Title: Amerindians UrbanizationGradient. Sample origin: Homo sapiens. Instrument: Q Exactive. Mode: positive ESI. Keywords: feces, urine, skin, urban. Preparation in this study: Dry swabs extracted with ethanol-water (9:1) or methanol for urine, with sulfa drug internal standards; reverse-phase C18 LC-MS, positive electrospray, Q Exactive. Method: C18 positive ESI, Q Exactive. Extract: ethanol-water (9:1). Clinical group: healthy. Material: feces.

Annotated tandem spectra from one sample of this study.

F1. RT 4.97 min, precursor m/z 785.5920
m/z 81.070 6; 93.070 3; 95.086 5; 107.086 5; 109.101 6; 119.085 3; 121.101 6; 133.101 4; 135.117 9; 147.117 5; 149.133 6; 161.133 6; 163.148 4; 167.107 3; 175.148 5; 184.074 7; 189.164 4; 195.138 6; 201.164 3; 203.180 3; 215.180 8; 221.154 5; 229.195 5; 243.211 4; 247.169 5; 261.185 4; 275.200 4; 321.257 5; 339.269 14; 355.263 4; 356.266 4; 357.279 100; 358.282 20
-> The ion is C48H81O8+. Likely class: Steroids and steroid derivatives. Estimated probability 1.00.
Peak formulas, by exact mass: 81.070 = C6H9+ | 95.086 = C7H11+ | 107.086 = C8H11+ | 109.101 = C8H13+ | 149.133 = C11H17+ | 161.133 = C12H17+ | 163.148 = C12H19+ | 175.148 = C13H19+ | 189.164 = C14H21+ | 195.138 = C12H19O2+ | 215.180 = C16H23+ | 221.154 = C14H21O2+ | 229.195 = C17H25+ | 243.211 = C18H27+ | 247.169 = C16H23O2+ | 321.257 = C24H33+ | 339.269 = C24H35O+ | 357.279 = C24H37O2+
Ranked candidates for C24H40O4 [2M+H]+: Deoxycholic acid, CC(CCC(=O)O)C1CCC2C3CCC4CC(O)CCC4(C)C3CC(O)C12C: 30% | ChenoDeoxyCholic acid, CC(CCC(=O)O)C1CCC2C3C(O)CC4CC(O)CCC4(C)C3CCC12C: 13% | Hyodeoxycholic acid, CC(CCC(=O)O)C1CCC2C3CC(O)C4CC(O)CCC4(C)C3CCC12C: 5% | CC(CCC(=O)O)C1CCC2C3CCC4CC(O)CCC4(C)C3C(O)CC12C: 4% | 1beta,3alpha-Dihydroxy-5beta-cholan-24-oic Acid, CC(CCC(=O)O)C1CCC2C3CCC4CC(O)CC(O)C4(C)C3CCC12C: 3% | none of these: 45%

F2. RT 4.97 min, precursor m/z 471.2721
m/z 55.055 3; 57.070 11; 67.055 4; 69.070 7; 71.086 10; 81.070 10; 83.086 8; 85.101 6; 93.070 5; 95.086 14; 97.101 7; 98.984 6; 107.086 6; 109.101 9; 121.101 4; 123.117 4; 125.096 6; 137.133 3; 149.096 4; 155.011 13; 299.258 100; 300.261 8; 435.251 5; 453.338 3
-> Lipid LPG 15:0 (C21H43O9P, [M+H]+); chains and positions are not fixed. Estimated probability 0.91.
Peak formulas, by exact mass: 57.070 = C4H9+ | 67.055 = C5H7+ | 69.070 = C5H9+ | 71.086 = C5H11+ | 81.070 = C6H9+ | 83.086 = C6H11+ | 85.101 = C6H13+ | 93.070 = C7H9+ | 95.086 = C7H11+ | 97.101 = C7H13+ | 98.984 = H4O4P+ | 107.086 = C8H11+ | 109.101 = C8H13+ | 123.117 = C9H15+ | 155.011 = C3H8O5P+ | 299.258 = C18H35O3+ | 435.251 = C21H40O7P+

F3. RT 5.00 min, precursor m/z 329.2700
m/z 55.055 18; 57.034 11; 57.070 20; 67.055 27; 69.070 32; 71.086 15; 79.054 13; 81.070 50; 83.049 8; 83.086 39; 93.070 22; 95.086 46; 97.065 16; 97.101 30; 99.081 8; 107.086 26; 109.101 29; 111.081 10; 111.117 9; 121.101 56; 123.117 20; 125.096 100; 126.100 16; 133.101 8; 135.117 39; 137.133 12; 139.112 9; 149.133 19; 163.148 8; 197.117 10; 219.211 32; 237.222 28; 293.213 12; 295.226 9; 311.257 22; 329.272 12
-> Ion C19H37O4+, likely [M+H]+ of C19H36O4; structure open. Likely class: Glycerolipids. Estimated probability 0.92.
Peak formulas, by exact mass: 55.055 = C4H7+ | 57.034 = C3H5O+ | 57.070 = C4H9+ | 67.055 = C5H7+ | 69.070 = C5H9+ | 71.086 = C5H11+ | 79.054 = C6H7+ | 81.070 = C6H9+ | 83.049 = C5H7O+ | 83.086 = C6H11+ | 93.070 = C7H9+ | 95.086 = C7H11+ | 97.065 = C6H9O+ | 97.101 = C7H13+ | 99.081 = C6H11O+ | 107.086 = C8H11+ | 109.101 = C8H13+ | 111.081 = C7H11O+ | 111.117 = C8H15+ | 123.117 = C9H15+ | 137.133 = C10H17+ | 139.112 = C9H15O+ | 149.133 = C11H17+ | 163.148 = C12H19+ | 219.211 = C16H27+ | 237.222 = C16H29O+ | 295.226 = C18H31O3+ | 311.257 = C19H35O3+ | 329.272 = C19H37O4+ precursor

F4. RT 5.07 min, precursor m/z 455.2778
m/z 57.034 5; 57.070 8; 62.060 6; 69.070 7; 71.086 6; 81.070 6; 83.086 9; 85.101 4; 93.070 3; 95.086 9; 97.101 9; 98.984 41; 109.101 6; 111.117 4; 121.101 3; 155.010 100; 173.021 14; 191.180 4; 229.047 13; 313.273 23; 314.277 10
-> Ion C21H44O8P+, likely [M+H]+ of C21H43O8P; structure open. Likely class: Glycerophospholipids. Estimated probability 0.94.
Peak formulas, by exact mass: 57.034 = C3H5O+ | 57.070 = C4H9+ | 69.070 = C5H9+ | 71.086 = C5H11+ | 81.070 = C6H9+ | 83.086 = C6H11+ | 85.101 = C6H13+ | 95.086 = C7H11+ | 97.101 = C7H13+ | 98.984 = H4O4P+ | 109.101 = C8H13+ | 111.117 = C8H15+ | 155.010 = C3H8O5P+ | 173.021 = C3H10O6P+ | 229.047 = C6H14O7P+ | 313.273 = C19H37O3+

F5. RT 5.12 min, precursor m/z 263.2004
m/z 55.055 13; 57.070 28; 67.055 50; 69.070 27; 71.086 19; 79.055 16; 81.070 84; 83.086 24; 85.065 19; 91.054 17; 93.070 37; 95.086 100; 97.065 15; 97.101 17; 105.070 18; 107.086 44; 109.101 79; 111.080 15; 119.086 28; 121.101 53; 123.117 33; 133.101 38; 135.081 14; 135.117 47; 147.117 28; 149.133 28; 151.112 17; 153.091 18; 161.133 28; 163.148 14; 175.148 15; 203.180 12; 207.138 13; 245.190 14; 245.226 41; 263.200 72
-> The ion is C17H27O2+. Estimated probability 1.00.
Peak formulas, by exact mass: 55.055 = C4H7+ | 57.070 = C4H9+ | 67.055 = C5H7+ | 69.070 = C5H9+ | 71.086 = C5H11+ | 79.055 = C6H7+ | 81.070 = C6H9+ | 83.086 = C6H11+ | 85.065 = C5H9O+ | 91.054 = C7H7+ | 93.070 = C7H9+ | 95.086 = C7H11+ | 97.065 = C6H9O+ | 97.101 = C7H13+ | 105.070 = C8H9+ | 107.086 = C8H11+ | 109.101 = C8H13+ | 111.080 = C7H11O+ | 119.086 = C9H11+ | 123.117 = C9H15+ | 135.081 = C9H11O+ | 149.133 = C11H17+ | 151.112 = C10H15O+ | 153.091 = C9H13O2+ | 161.133 = C12H17+ | 163.148 = C12H19+ | 175.148 = C13H19+ | 203.180 = C15H23+ | 207.138 = C13H19O2+ | 245.190 = C17H25O+ | 263.200 = C17H27O2+ precursor

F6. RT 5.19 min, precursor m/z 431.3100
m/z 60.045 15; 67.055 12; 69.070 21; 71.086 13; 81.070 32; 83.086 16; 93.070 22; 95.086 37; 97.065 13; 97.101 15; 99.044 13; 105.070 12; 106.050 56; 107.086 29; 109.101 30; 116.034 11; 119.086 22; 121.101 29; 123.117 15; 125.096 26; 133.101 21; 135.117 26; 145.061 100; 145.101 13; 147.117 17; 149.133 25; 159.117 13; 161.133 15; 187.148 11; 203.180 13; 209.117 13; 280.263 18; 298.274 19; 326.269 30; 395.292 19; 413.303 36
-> Ion C22H43N2O6+, likely [M+H]+ of C22H42N2O6; structure open. Likely class: Carboxylic acids and derivatives. Estimated probability 0.95.
Peak formulas, by exact mass: 60.045 = C2H6NO+ | 67.055 = C5H7+ | 69.070 = C5H9+ | 71.086 = C5H11+ | 81.070 = C6H9+ | 83.086 = C6H11+ | 93.070 = C7H9+ | 95.086 = C7H11+ | 97.065 = C6H9O+ | 97.101 = C7H13+ | 99.044 = C5H7O2+ | 105.070 = C8H9+ | 106.050 = C3H8NO3+ | 107.086 = C8H11+ | 109.101 = C8H13+ | 116.034 = C4H6NO3+ | 119.086 = C9H11+ | 123.117 = C9H15+ | 145.061 = C5H9N2O3+ | 145.101 = C11H13+ | 149.133 = C11H17+ | 159.117 = C12H15+ | 161.133 = C12H17+ | 187.148 = C14H19+ | 203.180 = C15H23+ | 209.117 = C12H17O3+ | 280.263 = C18H34NO+ | 298.274 = C18H36NO2+ | 326.269 = C19H36NO3+ | 395.292 = C22H39N2O4+ | 413.303 = C22H41N2O5+
Ranked candidates for C22H42N2O6 [M+H]+: N-3-hydroxy-13-methyl-hexadecanoyl glycyl-serine, CC(C)CCCCCCCCCCCC(O)CC(=O)NCC(=O)NC(CO)C(=O)O: 11% | CCCCCCCCCCCCCCC(O)CC(=O)NCC(=O)NC(CO)C(=O)O (in silico): 8% | none of these: 81%

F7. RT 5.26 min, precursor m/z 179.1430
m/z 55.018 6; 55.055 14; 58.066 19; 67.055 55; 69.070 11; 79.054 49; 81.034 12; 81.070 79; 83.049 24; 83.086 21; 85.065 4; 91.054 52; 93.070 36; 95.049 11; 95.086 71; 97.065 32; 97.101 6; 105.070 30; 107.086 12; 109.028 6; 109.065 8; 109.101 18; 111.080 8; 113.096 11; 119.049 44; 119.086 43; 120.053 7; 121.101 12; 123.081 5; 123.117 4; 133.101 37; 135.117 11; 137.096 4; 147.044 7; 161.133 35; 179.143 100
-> The ion is C12H19O+. Estimated probability 1.00.
Peak formulas, by exact mass: 55.018 = C3H3O+ | 55.055 = C4H7+ | 67.055 = C5H7+ | 69.070 = C5H9+ | 79.054 = C6H7+ | 81.034 = C5H5O+ | 81.070 = C6H9+ | 83.049 = C5H7O+ | 83.086 = C6H11+ | 85.065 = C5H9O+ | 91.054 = C7H7+ | 93.070 = C7H9+ | 95.049 = C6H7O+ | 95.086 = C7H11+ | 97.065 = C6H9O+ | 97.101 = C7H13+ | 105.070 = C8H9+ | 107.086 = C8H11+ | 109.065 = C7H9O+ | 109.101 = C8H13+ | 111.080 = C7H11O+ | 113.096 = C7H13O+ | 119.086 = C9H11+ | 123.117 = C9H15+ | 137.096 = C9H13O+ | 161.133 = C12H17+ | 179.143 = C12H19O+ precursor

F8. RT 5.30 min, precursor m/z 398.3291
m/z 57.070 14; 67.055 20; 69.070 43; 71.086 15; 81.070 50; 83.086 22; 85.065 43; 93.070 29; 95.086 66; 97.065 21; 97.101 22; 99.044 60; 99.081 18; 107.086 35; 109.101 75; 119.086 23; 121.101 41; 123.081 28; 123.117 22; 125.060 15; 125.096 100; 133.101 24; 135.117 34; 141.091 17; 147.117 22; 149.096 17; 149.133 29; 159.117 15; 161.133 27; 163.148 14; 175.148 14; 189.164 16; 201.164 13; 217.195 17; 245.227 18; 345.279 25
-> Ion C23H44NO4+, likely [M+NH4]+ of C23H40O4; structure open. Estimated probability 0.95.
Peak formulas, by exact mass: 57.070 = C4H9+ | 67.055 = C5H7+ | 69.070 = C5H9+ | 71.086 = C5H11+ | 81.070 = C6H9+ | 83.086 = C6H11+ | 85.065 = C5H9O+ | 93.070 = C7H9+ | 95.086 = C7H11+ | 97.065 = C6H9O+ | 97.101 = C7H13+ | 99.044 = C5H7O2+ | 99.081 = C6H11O+ | 107.086 = C8H11+ | 109.101 = C8H13+ | 119.086 = C9H11+ | 123.117 = C9H15+ | 125.060 = C7H9O2+ | 141.091 = C8H13O2+ | 149.096 = C10H13O+ | 149.133 = C11H17+ | 159.117 = C12H15+ | 161.133 = C12H17+ | 163.148 = C12H19+ | 175.148 = C13H19+ | 189.164 = C14H21+ | 201.164 = C15H21+ | 217.195 = C16H25+ | 345.279 = C23H37O2+

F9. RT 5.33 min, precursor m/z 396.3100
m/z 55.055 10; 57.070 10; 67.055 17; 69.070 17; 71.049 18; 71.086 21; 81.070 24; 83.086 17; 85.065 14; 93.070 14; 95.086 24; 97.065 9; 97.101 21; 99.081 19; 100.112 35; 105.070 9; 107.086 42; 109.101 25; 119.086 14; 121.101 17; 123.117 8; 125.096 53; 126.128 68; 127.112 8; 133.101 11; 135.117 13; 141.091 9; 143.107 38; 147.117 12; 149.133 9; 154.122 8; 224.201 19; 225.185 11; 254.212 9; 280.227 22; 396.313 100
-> The ion is C23H42NO4+. Estimated probability 0.97.
Peak formulas, by exact mass: 55.055 = C4H7+ | 57.070 = C4H9+ | 67.055 = C5H7+ | 69.070 = C5H9+ | 71.049 = C4H7O+ | 71.086 = C5H11+ | 81.070 = C6H9+ | 83.086 = C6H11+ | 85.065 = C5H9O+ | 93.070 = C7H9+ | 95.086 = C7H11+ | 97.065 = C6H9O+ | 97.101 = C7H13+ | 99.081 = C6H11O+ | 100.112 = C6H14N+ | 105.070 = C8H9+ | 107.086 = C8H11+ | 109.101 = C8H13+ | 119.086 = C9H11+ | 123.117 = C9H15+ | 126.128 = C8H16N+ | 127.112 = C8H15O+ | 141.091 = C8H13O2+ | 143.107 = C8H15O2+ | 149.133 = C11H17+ | 154.122 = C9H16NO+ | 224.201 = C14H26NO+ | 225.185 = C14H25O2+ | 254.212 = C15H28NO2+ | 280.227 = C17H30NO2+ | 396.313 = C23H42NO4+ precursor

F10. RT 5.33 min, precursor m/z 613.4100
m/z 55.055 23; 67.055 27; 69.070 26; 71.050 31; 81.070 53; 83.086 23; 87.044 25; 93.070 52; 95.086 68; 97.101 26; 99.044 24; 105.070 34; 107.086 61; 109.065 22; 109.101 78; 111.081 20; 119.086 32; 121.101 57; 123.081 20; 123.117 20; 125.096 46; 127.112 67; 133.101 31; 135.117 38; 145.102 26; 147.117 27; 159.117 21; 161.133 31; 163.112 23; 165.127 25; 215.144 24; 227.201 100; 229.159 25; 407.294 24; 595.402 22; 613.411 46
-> Ion formula probably C37H57O7+. Another ion of the same compound would help confirm this. Estimated probability 0.71.
Peak formulas, by exact mass: 55.055 = C4H7+ | 67.055 = C5H7+ | 69.070 = C5H9+ | 71.050 = C4H7O+ | 81.070 = C6H9+ | 83.086 = C6H11+ | 87.044 = C4H7O2+ | 93.070 = C7H9+ | 95.086 = C7H11+ | 97.101 = C7H13+ | 99.044 = C5H7O2+ | 105.070 = C8H9+ | 107.086 = C8H11+ | 109.065 = C7H9O+ | 109.101 = C8H13+ | 111.081 = C7H11O+ | 119.086 = C9H11+ | 123.117 = C9H15+ | 127.112 = C8H15O+ | 145.102 = C11H13+ | 159.117 = C12H15+ | 161.133 = C12H17+ | 163.112 = C11H15O+ | 165.127 = C11H17O+ | 215.144 = C15H19O+ | 227.201 = C14H27O2+ | 229.159 = C16H21O+ | 407.294 = C28H39O2+ | 595.402 = C37H55O6+ | 613.411 = C37H57O7+ precursor

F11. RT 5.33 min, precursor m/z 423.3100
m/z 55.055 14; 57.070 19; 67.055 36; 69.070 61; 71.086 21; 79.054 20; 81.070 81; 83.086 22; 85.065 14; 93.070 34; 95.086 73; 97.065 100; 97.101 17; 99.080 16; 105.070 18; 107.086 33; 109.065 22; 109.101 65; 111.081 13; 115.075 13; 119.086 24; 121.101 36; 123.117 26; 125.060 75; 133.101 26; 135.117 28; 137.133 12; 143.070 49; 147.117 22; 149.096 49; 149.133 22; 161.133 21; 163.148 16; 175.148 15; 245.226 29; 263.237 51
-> Ion C25H43O5+, likely [M+H]+ of C25H42O5; structure open. Estimated probability 0.80.
Peak formulas, by exact mass: 55.055 = C4H7+ | 57.070 = C4H9+ | 67.055 = C5H7+ | 69.070 = C5H9+ | 71.086 = C5H11+ | 79.054 = C6H7+ | 81.070 = C6H9+ | 83.086 = C6H11+ | 85.065 = C5H9O+ | 93.070 = C7H9+ | 95.086 = C7H11+ | 97.065 = C6H9O+ | 97.101 = C7H13+ | 99.080 = C6H11O+ | 105.070 = C8H9+ | 107.086 = C8H11+ | 109.065 = C7H9O+ | 109.101 = C8H13+ | 111.081 = C7H11O+ | 115.075 = C6H11O2+ | 119.086 = C9H11+ | 123.117 = C9H15+ | 125.060 = C7H9O2+ | 137.133 = C10H17+ | 143.070 = C7H11O3+ | 149.096 = C10H13O+ | 149.133 = C11H17+ | 161.133 = C12H17+ | 163.148 = C12H19+ | 175.148 = C13H19+ | 245.226 = C18H29+ | 263.237 = C18H31O+

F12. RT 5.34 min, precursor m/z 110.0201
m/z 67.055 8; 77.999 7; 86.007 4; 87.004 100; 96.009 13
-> No annotation.

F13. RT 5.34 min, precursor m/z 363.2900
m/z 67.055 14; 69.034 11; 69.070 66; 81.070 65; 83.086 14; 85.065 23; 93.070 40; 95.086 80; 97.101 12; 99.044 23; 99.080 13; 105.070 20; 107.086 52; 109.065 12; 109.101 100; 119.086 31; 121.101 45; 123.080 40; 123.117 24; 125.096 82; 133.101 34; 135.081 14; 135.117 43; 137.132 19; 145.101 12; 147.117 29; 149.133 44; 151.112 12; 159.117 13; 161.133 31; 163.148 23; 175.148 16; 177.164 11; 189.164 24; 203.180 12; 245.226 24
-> The ion is C23H39O3+. Estimated probability 0.99.
Peak formulas, by exact mass: 67.055 = C5H7+ | 69.034 = C4H5O+ | 69.070 = C5H9+ | 81.070 = C6H9+ | 83.086 = C6H11+ | 85.065 = C5H9O+ | 93.070 = C7H9+ | 95.086 = C7H11+ | 97.101 = C7H13+ | 99.044 = C5H7O2+ | 99.080 = C6H11O+ | 105.070 = C8H9+ | 107.086 = C8H11+ | 109.065 = C7H9O+ | 109.101 = C8H13+ | 119.086 = C9H11+ | 123.117 = C9H15+ | 135.081 = C9H11O+ | 137.132 = C10H17+ | 145.101 = C11H13+ | 149.133 = C11H17+ | 151.112 = C10H15O+ | 159.117 = C12H15+ | 161.133 = C12H17+ | 163.148 = C12H19+ | 175.148 = C13H19+ | 177.164 = C13H21+ | 189.164 = C14H21+ | 203.180 = C15H23+ | 245.226 = C18H29+

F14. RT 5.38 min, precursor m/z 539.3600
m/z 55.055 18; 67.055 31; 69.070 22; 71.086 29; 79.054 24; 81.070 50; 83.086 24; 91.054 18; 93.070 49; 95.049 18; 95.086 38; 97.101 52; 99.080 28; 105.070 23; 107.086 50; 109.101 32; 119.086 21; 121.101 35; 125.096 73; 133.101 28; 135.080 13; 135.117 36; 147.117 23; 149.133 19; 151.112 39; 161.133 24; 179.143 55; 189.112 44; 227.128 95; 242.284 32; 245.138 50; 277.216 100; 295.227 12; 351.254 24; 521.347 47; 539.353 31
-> The ion is C30H51O8+. Estimated probability 0.95.
Peak formulas, by exact mass: 55.055 = C4H7+ | 67.055 = C5H7+ | 69.070 = C5H9+ | 71.086 = C5H11+ | 79.054 = C6H7+ | 81.070 = C6H9+ | 83.086 = C6H11+ | 91.054 = C7H7+ | 93.070 = C7H9+ | 95.049 = C6H7O+ | 95.086 = C7H11+ | 97.101 = C7H13+ | 99.080 = C6H11O+ | 105.070 = C8H9+ | 107.086 = C8H11+ | 109.101 = C8H13+ | 119.086 = C9H11+ | 135.080 = C9H11O+ | 149.133 = C11H17+ | 151.112 = C10H15O+ | 161.133 = C12H17+ | 179.143 = C12H19O+ | 189.112 = C9H17O4+ | 227.128 = C12H19O4+ | 245.138 = C12H21O5+ | 277.216 = C18H29O2+ | 295.227 = C18H31O3+ | 351.254 = C21H35O4+ | 521.347 = C30H49O7+ | 539.353 = C30H51O8+ precursor

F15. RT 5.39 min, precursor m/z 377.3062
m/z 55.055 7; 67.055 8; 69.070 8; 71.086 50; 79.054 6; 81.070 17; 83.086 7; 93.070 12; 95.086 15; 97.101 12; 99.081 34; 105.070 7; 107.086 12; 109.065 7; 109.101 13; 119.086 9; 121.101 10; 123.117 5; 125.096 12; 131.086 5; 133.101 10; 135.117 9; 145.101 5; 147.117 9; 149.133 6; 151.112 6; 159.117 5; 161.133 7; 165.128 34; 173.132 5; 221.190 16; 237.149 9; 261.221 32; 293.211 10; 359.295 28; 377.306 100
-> The ion is C24H41O3+. Estimated probability 0.96.
Peak formulas, by exact mass: 55.055 = C4H7+ | 67.055 = C5H7+ | 69.070 = C5H9+ | 71.086 = C5H11+ | 79.054 = C6H7+ | 81.070 = C6H9+ | 83.086 = C6H11+ | 93.070 = C7H9+ | 95.086 = C7H11+ | 97.101 = C7H13+ | 99.081 = C6H11O+ | 105.070 = C8H9+ | 107.086 = C8H11+ | 109.065 = C7H9O+ | 109.101 = C8H13+ | 119.086 = C9H11+ | 123.117 = C9H15+ | 131.086 = C10H11+ | 145.101 = C11H13+ | 149.133 = C11H17+ | 151.112 = C10H15O+ | 159.117 = C12H15+ | 161.133 = C12H17+ | 165.128 = C11H17O+ | 173.132 = C13H17+ | 221.190 = C15H25O+ | 237.149 = C14H21O3+ | 261.221 = C18H29O+ | 293.211 = C18H29O3+ | 359.295 = C24H39O2+ | 377.306 = C24H41O3+ precursor

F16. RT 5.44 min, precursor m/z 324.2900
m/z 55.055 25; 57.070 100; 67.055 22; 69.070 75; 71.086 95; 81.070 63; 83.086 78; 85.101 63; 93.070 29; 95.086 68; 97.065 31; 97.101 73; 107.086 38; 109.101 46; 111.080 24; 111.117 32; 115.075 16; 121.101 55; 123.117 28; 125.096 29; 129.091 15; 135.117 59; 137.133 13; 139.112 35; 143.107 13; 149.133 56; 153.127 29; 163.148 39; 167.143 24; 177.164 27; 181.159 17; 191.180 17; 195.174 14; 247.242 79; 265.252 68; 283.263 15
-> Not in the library, but it fragments like FA 18:1 amide offset by +42.0106 = +C2H2O. Formula C20H37NO2, [M+H]+. Likely change: an acetyl group added. The formula is firmer than the structure.
Peak formulas, by exact mass: 55.055 = C4H7+ | 57.070 = C4H9+ | 67.055 = C5H7+ | 69.070 = C5H9+ | 71.086 = C5H11+ | 81.070 = C6H9+ | 83.086 = C6H11+ | 85.101 = C6H13+ | 93.070 = C7H9+ | 95.086 = C7H11+ | 97.065 = C6H9O+ | 97.101 = C7H13+ | 107.086 = C8H11+ | 109.101 = C8H13+ | 111.080 = C7H11O+ | 111.117 = C8H15+ | 123.117 = C9H15+ | 137.133 = C10H17+ | 139.112 = C9H15O+ | 149.133 = C11H17+ | 153.127 = C10H17O+ | 163.148 = C12H19+ | 167.143 = C11H19O+ | 177.164 = C13H21+ | 191.180 = C14H23+ | 195.174 = C13H23O+ | 247.242 = C18H31+ | 265.252 = C18H33O+

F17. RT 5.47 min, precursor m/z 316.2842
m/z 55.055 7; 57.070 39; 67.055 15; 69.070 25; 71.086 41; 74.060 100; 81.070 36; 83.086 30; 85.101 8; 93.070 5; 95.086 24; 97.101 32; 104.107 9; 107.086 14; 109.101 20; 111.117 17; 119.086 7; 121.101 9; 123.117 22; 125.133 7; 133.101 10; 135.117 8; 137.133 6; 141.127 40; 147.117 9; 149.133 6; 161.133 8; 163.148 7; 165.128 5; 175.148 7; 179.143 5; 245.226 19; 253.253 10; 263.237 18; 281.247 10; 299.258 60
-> The ion is C18H38NO3+. Likely class: Fatty Acyls. Estimated probability 1.00.
Peak formulas, by exact mass: 55.055 = C4H7+ | 57.070 = C4H9+ | 67.055 = C5H7+ | 69.070 = C5H9+ | 71.086 = C5H11+ | 81.070 = C6H9+ | 83.086 = C6H11+ | 85.101 = C6H13+ | 93.070 = C7H9+ | 95.086 = C7H11+ | 97.101 = C7H13+ | 107.086 = C8H11+ | 109.101 = C8H13+ | 111.117 = C8H15+ | 119.086 = C9H11+ | 123.117 = C9H15+ | 125.133 = C9H17+ | 137.133 = C10H17+ | 141.127 = C9H17O+ | 149.133 = C11H17+ | 161.133 = C12H17+ | 163.148 = C12H19+ | 165.128 = C11H17O+ | 245.226 = C18H29+ | 253.253 = C17H33O+ | 263.237 = C18H31O+ | 281.247 = C18H33O2+ | 299.258 = C18H35O3+

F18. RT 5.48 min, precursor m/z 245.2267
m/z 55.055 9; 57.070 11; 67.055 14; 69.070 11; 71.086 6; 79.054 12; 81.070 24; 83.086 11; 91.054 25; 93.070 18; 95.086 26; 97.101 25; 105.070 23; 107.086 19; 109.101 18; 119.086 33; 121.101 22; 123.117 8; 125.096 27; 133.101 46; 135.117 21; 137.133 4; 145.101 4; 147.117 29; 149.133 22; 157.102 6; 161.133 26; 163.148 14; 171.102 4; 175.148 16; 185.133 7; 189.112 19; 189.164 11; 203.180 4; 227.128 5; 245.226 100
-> The ion is C18H29+. Estimated probability 1.00.
Peak formulas, by exact mass: 55.055 = C4H7+ | 57.070 = C4H9+ | 67.055 = C5H7+ | 69.070 = C5H9+ | 71.086 = C5H11+ | 79.054 = C6H7+ | 81.070 = C6H9+ | 83.086 = C6H11+ | 91.054 = C7H7+ | 93.070 = C7H9+ | 95.086 = C7H11+ | 97.101 = C7H13+ | 105.070 = C8H9+ | 107.086 = C8H11+ | 109.101 = C8H13+ | 119.086 = C9H11+ | 123.117 = C9H15+ | 137.133 = C10H17+ | 145.101 = C11H13+ | 149.133 = C11H17+ | 161.133 = C12H17+ | 163.148 = C12H19+ | 175.148 = C13H19+ | 189.164 = C14H21+ | 203.180 = C15H23+ | 245.226 = C18H29+ precursor
